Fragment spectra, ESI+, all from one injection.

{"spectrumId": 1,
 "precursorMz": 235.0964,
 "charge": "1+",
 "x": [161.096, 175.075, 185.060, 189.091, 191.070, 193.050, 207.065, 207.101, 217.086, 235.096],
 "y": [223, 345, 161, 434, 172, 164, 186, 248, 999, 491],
 "annotation": ["C11H13O+ (C2H2O3 lost)", "C11H11O2+ (C2H4O2 lost)", "C12H9O2+ (CH6O2 lost)", "C12H13O2+ (CH2O2 lost)", "C11H11O3+ (C2H4O lost)", "C10H9O4+ (C3H6 lost)", "C11H11O4+ (C2H4 lost)", "C12H15O3+ (CO lost)", "C13H13O3+ (H2O lost)", "C13H15O4+ precursor"]}
Likely formula C13H14O4 ([M+H]+, ion C13H15O4+). tR 7 s.

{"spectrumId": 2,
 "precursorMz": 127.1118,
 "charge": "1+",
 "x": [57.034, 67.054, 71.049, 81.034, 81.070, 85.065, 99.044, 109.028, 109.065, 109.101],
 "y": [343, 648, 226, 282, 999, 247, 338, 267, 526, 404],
 "annotation": ["C3H5O+ (C5H10 lost)", "C5H7+ (C3H8O lost)", "C4H7O+ (C4H8 lost)", "", "C6H9+ (C2H6O lost)", "C5H9O+ (C3H6 lost)", "", "", "", "C8H13+ (H2O lost)"]}
Likely formula C8H14O ([M+H]+, ion C8H15O+). tR 8 s.

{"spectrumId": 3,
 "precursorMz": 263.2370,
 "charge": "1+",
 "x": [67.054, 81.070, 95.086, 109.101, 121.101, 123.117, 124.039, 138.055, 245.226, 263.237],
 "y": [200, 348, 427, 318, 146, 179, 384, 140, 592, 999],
 "annotation": ["C5H7+", "C6H9+", "C7H11+", "C8H13+", "C9H13+", "C9H15+", "", "", "C18H29+ (H2O lost)", "C18H31O+ precursor"]}
Composition C18H31O+; not identified further. tR 13 s.

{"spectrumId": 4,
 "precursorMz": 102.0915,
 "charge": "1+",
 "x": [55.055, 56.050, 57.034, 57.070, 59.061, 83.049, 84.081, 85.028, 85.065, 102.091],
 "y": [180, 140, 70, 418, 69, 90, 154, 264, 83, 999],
 "annotation": ["C4H7+ (CH5NO lost)", "C3H6N+ (C2H6O lost)", "C3H5O+ (C2H7N lost)", "C4H9+ (CH3NO lost)", "", "", "C5H10N+ (H2O lost)", "", "C5H9O+ (NH3 lost)", "C5H12NO+ precursor"]}
Composition C5H12NO+; not identified further. tR 8 s.

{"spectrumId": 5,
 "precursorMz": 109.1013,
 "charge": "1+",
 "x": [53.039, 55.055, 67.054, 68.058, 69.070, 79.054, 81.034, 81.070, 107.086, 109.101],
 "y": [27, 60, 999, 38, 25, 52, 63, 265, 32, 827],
 "annotation": ["", "C4H7+ (C4H6 lost)", "C5H7+ (C3H6 lost)", "", "", "C6H7+ (C2H6 lost)", "", "C6H9+ (C2H4 lost)", "", "C8H13+ precursor"]}
Composition C8H13+; not identified further. tR 3 s.

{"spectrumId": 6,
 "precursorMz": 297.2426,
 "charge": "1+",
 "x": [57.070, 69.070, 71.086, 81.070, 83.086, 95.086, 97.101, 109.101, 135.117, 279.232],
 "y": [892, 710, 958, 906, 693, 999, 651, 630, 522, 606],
 "annotation": ["C4H9+", "C5H9+", "C5H11+", "C6H9+", "C6H11+", "C7H11+", "C7H13+", "C8H13+", "C10H15+", "C18H31O2+ (H2O lost)"]}
Composition C18H33O3+; not identified further. tR 6 s.

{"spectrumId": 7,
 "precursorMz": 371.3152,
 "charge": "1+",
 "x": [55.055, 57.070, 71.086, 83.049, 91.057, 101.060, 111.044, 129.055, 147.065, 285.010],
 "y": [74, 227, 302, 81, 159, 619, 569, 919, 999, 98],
 "annotation": ["C4H7+", "C4H9+", "C5H11+", "C5H7O+", "", "C5H9O2+", "C6H7O2+", "C6H9O3+", "C6H11O4+", ""]}
[M+H]+ of C22H42O4. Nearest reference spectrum Di(2-ethylhexyl) adipate, CCCCC(CC)COC(=O)CCCCC(=O)OCC(CC)CCCC; the fit is partial, so an isomer is as likely. (Lipids and lipid-like molecules / Fatty Acyls). tR 7 s.

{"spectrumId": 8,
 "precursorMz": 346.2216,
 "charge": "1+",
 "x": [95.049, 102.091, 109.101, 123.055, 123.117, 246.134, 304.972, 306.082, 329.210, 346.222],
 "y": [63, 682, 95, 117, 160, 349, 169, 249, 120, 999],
 "annotation": ["C6H7O+", "C5H12NO+", "C8H13+", "", "C9H15+", "C11H20NO5+", "", "", "", "C17H32NO6+ precursor"]}
Likely formula C17H31NO6 ([M+H]+, ion C17H32NO6+). tR 19 s.
Ranked candidates for C17H31NO6 [M+H]+: 16% CC1(C)CC(O)CC(C)(C)N1CCOC(=O)CCC(=O)OCCO (in silico) | 3% COC(=O)CC(OCCN1C(C)(C)CC(O)CC1(C)C)C(=O)OC | 81% something else

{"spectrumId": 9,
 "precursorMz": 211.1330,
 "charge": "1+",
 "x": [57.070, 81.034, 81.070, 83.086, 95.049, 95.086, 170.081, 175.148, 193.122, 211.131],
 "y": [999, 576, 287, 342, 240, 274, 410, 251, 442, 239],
 "annotation": ["C4H9+", "C5H5O+", "C6H9+", "C6H11+", "C6H7O+", "C7H11+", "", "", "C12H17O2+ (H2O lost)", "C12H19O3+ precursor"]}
Composition C12H19O3+; not identified further. tR 5 s.

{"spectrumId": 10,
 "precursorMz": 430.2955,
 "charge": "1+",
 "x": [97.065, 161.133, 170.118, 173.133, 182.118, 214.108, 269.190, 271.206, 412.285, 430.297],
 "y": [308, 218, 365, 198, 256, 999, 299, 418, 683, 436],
 "annotation": ["C6H9O+", "C12H17+", "C9H16NO2+", "", "C10H16NO2+", "C10H16NO4+", "", "", "C26H38NO3+ (H2O lost)", "C26H40NO4+ precursor"]}
Level 3: C26H39NO4 | [M+H]+ | CCC(C)c1c(O)c(C(=O)C2C3C(C)CC(C)CC3C=CC2C2(C)OC2C)c(O)n1C or isomer. tR 11 s.

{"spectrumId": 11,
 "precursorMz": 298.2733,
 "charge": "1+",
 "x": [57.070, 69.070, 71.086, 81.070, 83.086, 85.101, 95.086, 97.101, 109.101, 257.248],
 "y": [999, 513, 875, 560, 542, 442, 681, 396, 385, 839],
 "annotation": ["C4H9+", "C5H9+", "C5H11+", "C6H9+", "C6H11+", "C6H13+", "C7H11+", "C7H13+", "C8H13+", "C16H33O2+ (C2H3N lost)"]}
Composition C18H36NO2+; not identified further. tR 10 s.

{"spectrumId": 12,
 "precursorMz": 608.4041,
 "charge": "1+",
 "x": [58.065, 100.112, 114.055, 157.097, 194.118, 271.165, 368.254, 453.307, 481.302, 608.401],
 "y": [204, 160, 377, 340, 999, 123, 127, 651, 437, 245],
 "annotation": ["C3H8N+", "C6H14N+", "C5H8NO2+", "C7H13N2O2+", "C11H16NO2+", "C13H23N2O4+", "C19H34N3O4+", "C23H41N4O5+", "C24H41N4O6+", "C31H54N5O7+ precursor"]}
Likely formula C31H53N5O7 ([M+H]+, ion C31H54N5O7+). Likely class: Peptidomimetics. tR 9 s.
Ranked candidates for C31H53N5O7 [M+H]+: 7% CCC(C)C1NC(=O)C2CCCN2C(=O)C(C(C)CC)OC(=O)CCNC(=O)C(C)N(C)C(=O)C(C(C)CC)N(C)C1=O | 6% CCC(C)C1N=C(O)C2CCCN2C(=O)C(CC(C)C)OC(=O)CCN=C(O)C(C)N(C)C(=O)C(C(C)CC)N(C)C1=O | 87% something else

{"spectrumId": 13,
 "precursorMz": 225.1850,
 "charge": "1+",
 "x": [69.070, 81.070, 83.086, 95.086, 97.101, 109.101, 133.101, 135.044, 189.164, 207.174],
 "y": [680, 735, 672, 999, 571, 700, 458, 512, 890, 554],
 "annotation": ["C5H9+", "C6H9+", "C6H11+", "C7H11+", "C7H13+", "C8H13+", "", "", "C14H21+ (2 H2O lost)", "C14H23O+ (H2O lost)"]}
Composition C14H25O2+; not identified further. tR 10 s.

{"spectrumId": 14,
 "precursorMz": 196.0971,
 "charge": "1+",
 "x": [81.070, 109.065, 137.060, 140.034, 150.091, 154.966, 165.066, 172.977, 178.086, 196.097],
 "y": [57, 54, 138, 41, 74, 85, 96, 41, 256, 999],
 "annotation": ["C6H9+", "C7H9O+ (C3H5NO2 lost)", "C8H9O2+ (C2H5NO lost)", "C6H6NO3+ (C4H8 lost)", "C9H12NO+ (CH2O2 lost)", "", "", "", "C10H12NO2+ (H2O lost)", "C10H14NO3+ precursor"]}
Composition C10H14NO3+; not identified further. tR 17 s.

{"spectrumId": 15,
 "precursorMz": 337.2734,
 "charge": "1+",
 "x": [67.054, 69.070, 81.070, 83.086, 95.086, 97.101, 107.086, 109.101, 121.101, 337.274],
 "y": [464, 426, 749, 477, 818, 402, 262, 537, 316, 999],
 "annotation": ["C5H7+", "C5H9+", "C6H9+", "C6H11+", "C7H11+", "C7H13+", "C8H11+", "C8H13+", "C9H13+", "C21H37O3+ precursor"]}
Composition C21H37O3+; not identified further. tR 10 s.

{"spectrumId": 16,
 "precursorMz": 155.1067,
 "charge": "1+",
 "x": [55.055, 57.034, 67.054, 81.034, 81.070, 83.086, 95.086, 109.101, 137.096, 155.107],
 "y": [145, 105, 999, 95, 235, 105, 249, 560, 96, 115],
 "annotation": ["C4H7+", "C3H5O+ (C6H10O lost)", "C5H7+ (C4H8O2 lost)", "C5H5O+ (C4H10O lost)", "C6H9+ (C3H6O2 lost)", "C6H11+ (C3H4O2 lost)", "C7H11+ (C2H4O2 lost)", "C8H13+ (CH2O2 lost)", "C9H13O+ (H2O lost)", "C9H15O2+ precursor"]}
Likely formula C9H14O2 ([M+H]+, ion C9H15O2+). tR 4 s.

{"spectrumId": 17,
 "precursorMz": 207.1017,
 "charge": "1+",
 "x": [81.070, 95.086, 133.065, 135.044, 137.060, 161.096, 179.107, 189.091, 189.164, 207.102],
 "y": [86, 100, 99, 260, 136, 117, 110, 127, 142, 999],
 "annotation": ["C6H9+", "C7H11+", "C9H9O+ (C3H6O2 lost)", "C8H7O2+ (C4H8O lost)", "C8H9O2+ (C4H6O lost)", "C11H13O+ (CH2O2 lost)", "C11H15O2+ (CO lost)", "C12H13O2+ (H2O lost)", "", "C12H15O3+ precursor"]}
Composition C12H15O3+; not identified further. tR 6 s.

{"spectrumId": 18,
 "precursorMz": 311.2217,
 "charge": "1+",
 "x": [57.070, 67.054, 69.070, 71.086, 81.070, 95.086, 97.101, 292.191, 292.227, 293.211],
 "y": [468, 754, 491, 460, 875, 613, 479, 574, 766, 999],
 "annotation": ["C4H9+", "C5H7+", "C5H9+", "C5H11+", "C6H9+", "C7H11+", "C7H13+", "", "", "C18H29O3+ (H2O lost)"]}
Composition C18H31O4+; not identified further. tR 7 s.

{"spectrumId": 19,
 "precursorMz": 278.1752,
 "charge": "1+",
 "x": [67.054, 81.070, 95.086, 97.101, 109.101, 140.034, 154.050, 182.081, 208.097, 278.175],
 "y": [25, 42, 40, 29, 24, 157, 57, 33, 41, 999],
 "annotation": ["C5H7+", "C6H9+", "C7H11+", "C7H13+", "C8H13+", "C6H6NO3+", "C7H8NO3+", "C9H12NO3+ (C7H12 lost)", "C11H14NO3+ (C5H10 lost)", "C16H24NO3+ precursor"]}
Likely formula C16H23NO3 ([M+H]+, ion C16H24NO3+). tR 3 s.
Ranked candidates for C16H23NO3 [M+H]+: 33% Cordypyridone B, C=CC1(C)CC(C)CC(C)C1c1c(O)ccn(O)c1=O | 16% CC1CC(C)C2c3c(ccn(O)c3=O)OC(C)C2(C)C1 | 12% C=CCC1CC(C)CC(C)C1c1c(O)ccn(O)c1=O | 10% Hypocrellutin A, CC1CC(C)C2c3c(ccn(O)c3=O)OC(C)(C1)C2C | 29% something else

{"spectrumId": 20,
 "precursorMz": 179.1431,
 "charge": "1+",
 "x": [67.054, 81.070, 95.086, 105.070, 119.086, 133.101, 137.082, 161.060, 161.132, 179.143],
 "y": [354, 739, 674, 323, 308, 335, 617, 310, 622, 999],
 "annotation": ["C5H7+", "C6H9+ (C6H10O lost)", "C7H11+ (C5H8O lost)", "C8H9+ (C4H10O lost)", "C9H11+ (C3H8O lost)", "C10H13+ (C2H6O lost)", "", "", "C12H17+ (H2O lost)", "C12H19O+ precursor"]}
Composition C12H19O+; not identified further. tR 9 s.

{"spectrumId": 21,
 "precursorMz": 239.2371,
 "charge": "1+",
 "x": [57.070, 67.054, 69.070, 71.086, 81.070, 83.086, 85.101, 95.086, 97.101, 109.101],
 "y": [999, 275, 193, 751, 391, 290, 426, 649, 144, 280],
 "annotation": ["C4H9+", "C5H7+", "C5H9+", "C5H11+", "C6H9+", "C6H11+", "C6H13+", "C7H11+", "C7H13+", "C8H13+"]}
Composition C16H31O+; not identified further. Likely class: Fatty Acyls. tR 3 s.

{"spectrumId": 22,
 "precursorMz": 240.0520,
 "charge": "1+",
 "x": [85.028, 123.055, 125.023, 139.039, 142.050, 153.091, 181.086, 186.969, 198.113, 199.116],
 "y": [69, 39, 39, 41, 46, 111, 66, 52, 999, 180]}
No annotation. tR 20 s.

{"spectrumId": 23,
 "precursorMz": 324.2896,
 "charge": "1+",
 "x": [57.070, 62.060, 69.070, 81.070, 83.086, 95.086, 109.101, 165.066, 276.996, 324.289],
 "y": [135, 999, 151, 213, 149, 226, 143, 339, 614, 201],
 "annotation": ["C4H9+", "C2H8NO+", "C5H9+", "C6H9+", "C6H11+", "C7H11+", "C8H13+", "", "", "C20H38NO2+ precursor"]}
Level 3: NAE 18:2 | C20H37NO2 | [M+H]+. tR 6 s.

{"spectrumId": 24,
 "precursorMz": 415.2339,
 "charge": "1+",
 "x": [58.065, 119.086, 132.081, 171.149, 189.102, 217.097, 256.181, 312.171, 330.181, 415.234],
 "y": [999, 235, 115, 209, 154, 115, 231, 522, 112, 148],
 "annotation": ["C3H8N+", "", "C9H10N+", "C9H19N2O+", "C11H13N2O+", "C12H13N2O2+", "C16H22N3+", "C18H22N3O2+", "C18H24N3O3+ (C4H7NO lost)", "C22H31N4O4+ precursor"]}
[M+H]+ of C22H30N4O4. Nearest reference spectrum Tentoxin, CC(C)CC1NC(=O)C(C)N(C)C(=O)CNC(=O)C(=Cc2ccccc2)N(C)C1=O; the fit is partial, so an isomer is as likely. Class: Organic acids and derivatives / Carboxylic acids and derivatives. tR 5 s.

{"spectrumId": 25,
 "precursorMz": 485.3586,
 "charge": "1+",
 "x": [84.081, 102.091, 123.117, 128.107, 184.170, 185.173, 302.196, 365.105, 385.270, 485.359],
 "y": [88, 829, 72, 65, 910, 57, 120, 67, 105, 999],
 "annotation": ["C5H10N+", "C5H12NO+", "C9H15+", "C7H14NO+", "C11H22NO+", "", "C15H28NO5+", "", "C20H37N2O5+", "C26H49N2O6+ precursor"]}
Likely formula C26H48N2O6 ([M+H]+, ion C26H49N2O6+). Likely class: Piperidines. tR 17 s.
Ranked candidates for C26H48N2O6 [M+H]+: 49% CC1(C)CC(OC(=O)CCC(=O)OC2CC(C)(C)N(CCO)C(C)(C)C2)CC(C)(C)N1CCO | 5% CCON1C(C)(C)CC(OC(=O)CCC(=O)OC2CC(C)(C)N(OCC)C(C)(C)C2)CC1(C)C | 46% something else

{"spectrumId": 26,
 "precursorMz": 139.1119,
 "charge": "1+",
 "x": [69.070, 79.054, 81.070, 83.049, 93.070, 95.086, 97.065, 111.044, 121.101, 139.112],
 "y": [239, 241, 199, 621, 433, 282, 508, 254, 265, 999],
 "annotation": ["C5H9+ (C4H6O lost)", "C6H7+ (C3H8O lost)", "C6H9+ (C3H6O lost)", "C5H7O+ (C4H8 lost)", "C7H9+ (C2H6O lost)", "C7H11+ (C2H4O lost)", "C6H9O+ (C3H6 lost)", "", "C9H13+ (H2O lost)", "C9H15O+ precursor"]}
Composition C9H15O+; not identified further. tR 4 s.

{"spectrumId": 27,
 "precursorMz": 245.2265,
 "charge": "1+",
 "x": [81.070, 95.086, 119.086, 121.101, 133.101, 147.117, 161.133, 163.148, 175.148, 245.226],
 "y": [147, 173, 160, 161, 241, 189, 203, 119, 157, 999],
 "annotation": ["C6H9+", "C7H11+", "C9H11+", "C9H13+", "C10H13+", "C11H15+ (C7H14 lost)", "C12H17+ (C6H12 lost)", "C12H19+ (C6H10 lost)", "C13H19+ (C5H10 lost)", "C18H29+ precursor"]}
Composition C18H29+; not identified further. tR 5 s.

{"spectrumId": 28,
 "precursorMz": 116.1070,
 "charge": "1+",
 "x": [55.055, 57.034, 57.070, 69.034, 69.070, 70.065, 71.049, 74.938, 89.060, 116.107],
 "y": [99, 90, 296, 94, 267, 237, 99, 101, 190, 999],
 "annotation": ["C4H7+ (C2H7NO lost)", "C3H5O+ (C3H9N lost)", "C4H9+ (C2H5NO lost)", "", "C5H9+ (CH5NO lost)", "C4H8N+ (C2H6O lost)", "C4H7O+ (C2H7N lost)", "", "", "C6H14NO+ precursor"]}
Composition C6H14NO+; not identified further. tR 12 s.

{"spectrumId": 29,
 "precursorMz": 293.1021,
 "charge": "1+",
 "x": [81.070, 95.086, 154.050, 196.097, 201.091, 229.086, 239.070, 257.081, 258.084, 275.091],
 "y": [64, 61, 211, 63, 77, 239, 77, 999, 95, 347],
 "annotation": ["", "", "", "", "C13H13O2+ (C2H4O4 lost)", "C14H13O3+ (CH2O2 + H2O lost)", "C15H11O3+ (3 H2O lost)", "C15H13O4+ (2 H2O lost)", "", "C15H15O5+ (H2O lost)"]}
Tentative: Altenuene (C15H16O6, [M+H]+), COc1cc(O)c2c(c1)C1=CC(O)C(O)CC1(C)OC2=O, or a close isomer. Belongs to Organoheterocyclic compounds / Benzopyrans. tR 6 s.

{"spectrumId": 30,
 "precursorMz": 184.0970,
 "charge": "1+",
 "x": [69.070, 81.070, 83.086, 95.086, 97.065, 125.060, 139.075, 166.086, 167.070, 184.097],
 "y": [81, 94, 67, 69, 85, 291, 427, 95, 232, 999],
 "annotation": ["C5H9+", "C6H9+", "C6H11+", "C7H11+ (C2H3NO3 lost)", "C6H9O+ (C3H5NO2 lost)", "C7H9O2+ (C2H5NO lost)", "C8H11O2+ (CH3NO lost)", "C9H12NO2+ (H2O lost)", "C9H11O3+ (NH3 lost)", "C9H14NO3+ precursor"]}
Likely formula C9H13NO3 ([M+H]+, ion C9H14NO3+). tR 4 s.
Ranked candidates for C9H13NO3 [M+H]+: 19% 3-Aipta, CC(=O)C1=C(O)C(C(C)C)NC1=O | 81% something else

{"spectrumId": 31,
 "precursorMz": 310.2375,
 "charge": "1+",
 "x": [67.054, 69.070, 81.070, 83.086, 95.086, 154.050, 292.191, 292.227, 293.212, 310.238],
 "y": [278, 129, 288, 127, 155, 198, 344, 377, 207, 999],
 "annotation": ["C5H7+", "C5H9+", "C6H9+", "C6H11+", "C7H11+", "C7H8NO3+", "", "C18H30NO2+ (H2O lost)", "C18H29O3+ (NH3 lost)", "C18H32NO3+ precursor"]}
Composition C18H32NO3+; not identified further. tR 8 s.

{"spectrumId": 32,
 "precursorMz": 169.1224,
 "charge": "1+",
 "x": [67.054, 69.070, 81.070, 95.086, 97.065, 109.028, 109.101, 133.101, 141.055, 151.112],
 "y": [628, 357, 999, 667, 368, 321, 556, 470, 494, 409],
 "annotation": ["C5H7+", "C5H9+", "C6H9+ (C4H8O2 lost)", "C7H11+ (C3H6O2 lost)", "C6H9O+ (C4H8O lost)", "", "C8H13+ (C2H4O2 lost)", "C10H13+ (2 H2O lost)", "", "C10H15O+ (H2O lost)"]}
Level 4: C10H17O2+. tR 5 s.

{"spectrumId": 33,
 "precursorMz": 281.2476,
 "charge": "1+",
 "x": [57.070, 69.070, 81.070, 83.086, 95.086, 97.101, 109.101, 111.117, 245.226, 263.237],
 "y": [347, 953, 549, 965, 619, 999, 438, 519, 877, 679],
 "annotation": ["C4H9+", "C5H9+", "C6H9+", "C6H11+", "C7H11+", "C7H13+", "C8H13+", "C8H15+", "C18H29+ (2 H2O lost)", "C18H31O+ (H2O lost)"]}
Composition C18H33O2+; not identified further. Likely class: Fatty Acyls. tR 2 s.

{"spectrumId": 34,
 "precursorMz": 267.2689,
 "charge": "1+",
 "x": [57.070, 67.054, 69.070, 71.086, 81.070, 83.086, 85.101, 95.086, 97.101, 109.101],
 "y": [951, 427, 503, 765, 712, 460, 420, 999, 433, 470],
 "annotation": ["C4H9+", "C5H7+", "C5H9+", "C5H11+", "C6H9+", "C6H11+", "C6H13+", "C7H11+", "C7H13+", "C8H13+"]}
Composition C18H35O+; not identified further. tR 6 s.

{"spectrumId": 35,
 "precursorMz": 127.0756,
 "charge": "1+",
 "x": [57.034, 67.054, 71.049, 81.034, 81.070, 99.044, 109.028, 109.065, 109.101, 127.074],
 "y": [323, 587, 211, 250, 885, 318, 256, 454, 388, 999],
 "annotation": ["C3H5O+ (C4H6O lost)", "C5H7+ (C2H4O2 lost)", "C4H7O+ (C3H4O lost)", "C5H5O+ (C2H6O lost)", "C6H9+ (CH2O2 lost)", "C5H7O2+ (C2H4 lost)", "", "C7H9O+ (H2O lost)", "", "C7H11O2+ precursor"]}
Composition C7H11O2+; not identified further. tR 11 s.

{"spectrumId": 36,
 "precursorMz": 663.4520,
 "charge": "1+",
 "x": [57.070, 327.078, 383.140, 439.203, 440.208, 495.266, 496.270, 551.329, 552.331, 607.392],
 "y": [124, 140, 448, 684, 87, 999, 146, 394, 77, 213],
 "annotation": ["", "C18H16O4P+", "C22H24O4P+", "C26H32O4P+", "", "C30H40O4P+", "", "C34H48O4P+", "", "C38H56O4P+ (C4H8 lost)"]}
C42H63O4P, seen as [M+H]+. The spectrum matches Tris(2,4-di-tert-butylphenyl)phosphate, CC(C)(C)c1ccc(OP(=O)(Oc2ccc(C(C)(C)C)cc2C(C)(C)C)Oc2ccc(C(C)(C)C)cc2C(C)(C)C)c(C(C)(C)C)c1 (MSI level 2). Class: Organic acids and derivatives / Organic phosphoric acids and derivatives. tR 9 s.

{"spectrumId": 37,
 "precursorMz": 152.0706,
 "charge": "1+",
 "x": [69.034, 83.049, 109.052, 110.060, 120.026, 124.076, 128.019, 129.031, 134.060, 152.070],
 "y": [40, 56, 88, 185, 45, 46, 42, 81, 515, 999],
 "annotation": ["C4H5O+ (C4H5NO lost)", "C5H7O+ (C3H3NO lost)", "C6H7NO+•", "C6H8NO+ (C2H2O lost)", "", "C7H10NO+ (CO lost)", "", "", "C8H8NO+ (H2O lost)", "C8H10NO2+ precursor"]}
Composition C8H10NO2+; not identified further. tR 16 s.

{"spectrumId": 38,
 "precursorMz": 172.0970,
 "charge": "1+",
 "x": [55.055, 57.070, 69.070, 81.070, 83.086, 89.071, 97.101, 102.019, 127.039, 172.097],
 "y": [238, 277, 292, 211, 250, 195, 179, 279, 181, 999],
 "annotation": ["C4H7+", "C4H9+", "C5H9+", "C6H9+ (C2H5NO3 lost)", "C6H11+ (C2H3NO3 lost)", "", "C7H13+ (CHNO3 lost)", "C3H4NO3+ (C5H10 lost)", "C6H7O3+ (C2H7N lost)", "C8H14NO3+ precursor"]}
Likely formula C8H13NO3 ([M+H]+, ion C8H14NO3+). tR 6 s.

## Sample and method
Acquired on: Q Exactive
Time: 3 weeks
Run type: medium control
Material: fungal culture extract
Method: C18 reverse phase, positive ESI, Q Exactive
Extract: ethyl acetate
Study: Chemical and Genetic Fungal Diversity
Repository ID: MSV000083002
